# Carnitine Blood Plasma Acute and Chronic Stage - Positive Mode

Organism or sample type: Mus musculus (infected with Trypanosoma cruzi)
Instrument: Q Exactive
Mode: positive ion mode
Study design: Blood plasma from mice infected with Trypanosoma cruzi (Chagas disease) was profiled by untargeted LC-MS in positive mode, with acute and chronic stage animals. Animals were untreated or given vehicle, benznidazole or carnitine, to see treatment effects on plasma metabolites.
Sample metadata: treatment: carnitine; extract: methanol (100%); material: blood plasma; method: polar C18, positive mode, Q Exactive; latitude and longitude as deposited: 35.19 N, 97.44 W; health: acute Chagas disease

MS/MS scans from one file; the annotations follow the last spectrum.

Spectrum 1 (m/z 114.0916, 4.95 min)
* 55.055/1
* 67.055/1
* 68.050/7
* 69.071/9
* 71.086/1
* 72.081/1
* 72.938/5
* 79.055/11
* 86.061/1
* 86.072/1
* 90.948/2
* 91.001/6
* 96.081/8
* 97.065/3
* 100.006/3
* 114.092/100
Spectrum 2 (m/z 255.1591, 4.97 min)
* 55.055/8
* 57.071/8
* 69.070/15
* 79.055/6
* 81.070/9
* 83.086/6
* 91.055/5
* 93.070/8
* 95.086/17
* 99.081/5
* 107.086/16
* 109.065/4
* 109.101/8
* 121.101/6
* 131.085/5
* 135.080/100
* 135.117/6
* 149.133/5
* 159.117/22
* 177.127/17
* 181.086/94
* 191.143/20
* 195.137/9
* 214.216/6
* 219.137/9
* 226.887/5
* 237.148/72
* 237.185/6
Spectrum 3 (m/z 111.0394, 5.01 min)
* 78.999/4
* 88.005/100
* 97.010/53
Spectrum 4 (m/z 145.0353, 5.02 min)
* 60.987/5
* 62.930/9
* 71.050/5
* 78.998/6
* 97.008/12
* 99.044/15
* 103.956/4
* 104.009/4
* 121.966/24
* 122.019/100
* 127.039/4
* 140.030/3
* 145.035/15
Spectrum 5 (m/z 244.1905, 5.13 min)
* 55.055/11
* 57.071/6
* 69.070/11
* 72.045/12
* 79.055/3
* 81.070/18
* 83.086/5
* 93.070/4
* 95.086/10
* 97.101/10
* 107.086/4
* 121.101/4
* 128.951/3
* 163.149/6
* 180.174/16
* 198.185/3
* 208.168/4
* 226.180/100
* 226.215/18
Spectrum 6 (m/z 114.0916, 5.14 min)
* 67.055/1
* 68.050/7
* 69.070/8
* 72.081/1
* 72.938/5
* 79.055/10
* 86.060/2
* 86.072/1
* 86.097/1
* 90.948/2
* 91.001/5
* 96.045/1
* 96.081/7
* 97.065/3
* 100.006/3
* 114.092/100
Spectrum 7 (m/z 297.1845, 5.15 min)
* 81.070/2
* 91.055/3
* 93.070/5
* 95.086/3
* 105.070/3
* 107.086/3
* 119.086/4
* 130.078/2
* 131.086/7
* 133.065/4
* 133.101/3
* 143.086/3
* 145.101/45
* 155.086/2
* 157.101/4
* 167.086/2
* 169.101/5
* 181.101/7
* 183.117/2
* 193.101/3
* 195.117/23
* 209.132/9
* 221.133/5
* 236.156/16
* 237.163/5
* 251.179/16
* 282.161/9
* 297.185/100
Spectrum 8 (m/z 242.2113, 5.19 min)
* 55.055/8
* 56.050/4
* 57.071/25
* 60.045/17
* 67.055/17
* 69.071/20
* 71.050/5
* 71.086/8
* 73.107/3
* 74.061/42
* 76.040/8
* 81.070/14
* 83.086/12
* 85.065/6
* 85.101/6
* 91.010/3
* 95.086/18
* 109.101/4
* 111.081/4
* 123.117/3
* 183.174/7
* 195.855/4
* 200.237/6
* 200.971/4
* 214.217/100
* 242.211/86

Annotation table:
1 (114.0916): Composition C6H12NO+; not identified further.
Peak assignments: 114.092 C6H12NO+ (precursor) | 97.065 C6H9O+ (NH3 lost) | 96.081 C6H10N+ (H2O lost) | 86.061 C4H8NO+ (C2H4 lost) | 79.055 C6H7+ (H2O + NH3 lost) | 72.081 C4H10N+ (C2H2O lost) | 71.086 C5H11+ (HNCO lost) | 69.071 C5H9+ (CH3NO lost) | 68.050 C4H6N+ (C2H6O lost) | 67.055 C5H7+ (CH5NO lost) | 55.055 C4H7+ (C2H5NO lost)
2 (255.1591): C14H23O4+; most likely C14H22O4 as [M+H]+. No structure assigned.
Peak assignments: 237.148 C14H21O3+ (H2O lost) | 191.143 C13H19O+ (CH2O2 + H2O lost) | 181.086 C10H13O3+ (C4H10O lost) | 177.127 C12H17O+ (C2H6O3 lost) | 159.117 C12H15+ (C2H8O4 lost) | 149.133 C11H17+ | 135.117 C10H15+ | 135.080 C9H11O+ | 131.085 C10H11+ | 121.101 C9H13+ | 109.101 C8H13+ | 109.065 C7H9O+ | 107.086 C8H11+ | 99.081 C6H11O+ | 95.086 C7H11+ | 93.070 C7H9+ | 91.055 C7H7+ | 83.086 C6H11+ | 81.070 C6H9+ | 79.055 C6H7+ | 69.070 C5H9+ | 57.071 C4H9+ | 55.055 C4H7+
3 (111.0394): Unassigned.
4 (145.0353): No confident match or formula.
5 (244.1905): C13H26NO3+; most likely C13H25NO3 as [M+H]+. No structure assigned.
Possible structures for C13H25NO3 [M+H]+ (probability): CN(C)C(=O)CCCCCCCCCC(=O)O (in silico) (0.09) | N-Undecanoylglycine, CCCCCCCCCCC(=O)NCC(=O)O (0.04) | 12-formamidododecanoic acid, O=CNCCCCCCCCCCCC(=O)O (0.04) | 12-(methylamino)-12-oxododecanoic acid, CNC(=O)CCCCCCCCCCC(=O)O (0.03) | something else (0.80)
Peak assignments: 226.180 C13H24NO2+ (H2O lost) | 180.174 C12H22N+ (CH2O2 + H2O lost) | 163.149 C12H19+ (CH7NO3 lost) | 121.101 C9H13+ | 97.101 C7H13+ | 95.086 C7H11+ | 83.086 C6H11+ | 81.070 C6H9+ | 72.045 C3H6NO+ | 69.070 C5H9+ | 57.071 C4H9+ | 55.055 C4H7+
6 (114.0916): Composition C6H12NO+; not identified further.
Peak assignments: 114.092 C6H12NO+ (precursor) | 97.065 C6H9O+ (NH3 lost) | 96.081 C6H10N+ (H2O lost) | 86.097 C5H12N+ (CO lost) | 86.060 C4H8NO+ (C2H4 lost) | 79.055 C6H7+ (H2O + NH3 lost) | 72.081 C4H10N+ (C2H2O lost) | 69.070 C5H9+ (CH3NO lost) | 68.050 C4H6N+ (C2H6O lost) | 67.055 C5H7+ (CH5NO lost)
7 (297.1845): Composition C20H25O2+; not identified further. Class: Prenol lipids.
Peak assignments: 297.185 C20H25O2+ (precursor) | 282.161 C19H22O2+• | 251.179 C19H23+ (CH2O2 lost) | 236.156 C18H20+• | 221.133 C17H17+ (C3H8O2 lost) | 209.132 C16H17+ (C4H8O2 lost) | 195.117 C15H15+ | 193.101 C15H13+ | 183.117 C14H15+ | 181.101 C14H13+ | 169.101 C13H13+ | 167.086 C13H11+ | 157.101 C12H13+ | 155.086 C12H11+ | 145.101 C11H13+ | 143.086 C11H11+ | 133.101 C10H13+ | 133.065 C9H9O+ | 131.086 C10H11+ | 119.086 C9H11+ | 107.086 C8H11+ | 105.070 C8H9+ | 95.086 C7H11+ | 93.070 C7H9+ | 91.055 C7H7+ | 81.070 C6H9+
8 (242.2113): Composition C14H28NO2+; not identified further.
Peak assignments: 242.211 C14H28NO2+ (precursor) | 214.217 C13H28NO+ (CO lost) | 183.174 C12H23O+ (C2H5NO lost) | 109.101 C8H13+ | 95.086 C7H11+ | 85.101 C6H13+ | 85.065 C5H9O+ | 83.086 C6H11+ | 81.070 C6H9+ | 76.040 C2H6NO2+ | 74.061 C3H8NO+ | 71.086 C5H11+ | 71.050 C4H7O+ | 69.071 C5H9+ | 67.055 C5H7+ | 60.045 C2H6NO+ | 57.071 C4H9+ | 55.055 C4H7+
